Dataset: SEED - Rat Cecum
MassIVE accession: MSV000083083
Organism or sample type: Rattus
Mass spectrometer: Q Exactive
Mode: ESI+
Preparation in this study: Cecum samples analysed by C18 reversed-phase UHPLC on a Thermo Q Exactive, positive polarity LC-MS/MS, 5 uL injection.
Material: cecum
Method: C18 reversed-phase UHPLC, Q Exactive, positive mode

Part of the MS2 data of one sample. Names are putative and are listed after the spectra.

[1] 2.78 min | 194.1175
194.1173:10000 (precursor); 135.0439:4973 (C8H7O2+ (C3H9N lost)); 58.0655:1605 (C3H8N+); 94.0649:1292 (C6H8N+); 71.9521:773; 133.1010:552 (C10H13+ (CH3NO2 lost)); 111.9684:466; 55.0547:449 (C4H7+); 112.9780:392; 101.0599:383 (C5H9O2+ (C6H7N lost))
108.0808:205 (C7H10N+ (C4H6O2 lost)); 130.9890:200; 107.0489:182; 129.9788:170
[2] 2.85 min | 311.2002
311.1998:10000 (precursor); 85.0649:3596 (C5H9O+); 293.1884:1285; 237.1281:1009 (C17H17O+ (C4H10O lost)); 236.9325:765; 81.0700:687 (C6H9+); 214.1651:647; 61.9117:586
[3] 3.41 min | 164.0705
136.0756:10000 (C8H10NO+ (CO lost)); 164.0705:2510 (precursor); 137.0790:404

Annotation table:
1 (194.1175): Ion formula C11H16NO2+; adduct and structure open.
Structure candidates for C11H16NO2 [M]+, most likely first: (4-carboxyphenyl)methyl-trimethylazanium, C[N+](C)(C)Cc1ccc(C(=O)O)cc1 (0.18) | (3-carboxyphenyl)methyl-trimethylazanium, C[N+](C)(C)Cc1cccc(C(=O)O)c1 (0.04) | other (0.78)
2 (311.2002): Ion formula C21H27O2+; adduct and structure open.
Structure candidates, most likely first: CC(=O)C1CCC2C3=CCC4=CC(=O)CCC4(C)C3=CCC12C as [M+H]+ (0.08) | CC(=O)C1CCC2(O)C3C=CC4=CC(=O)CCC4(C)C3CCC12C as [M+H-H2O]+ (0.04) | CC(=O)C1CCC2C3C=CC4=CC(=O)C(O)CC4(C)C3CCC12C as [M+H-H2O]+ (0.03) | other (0.85)
3 (164.0705): Ion formula C9H10NO2+; adduct and structure open.
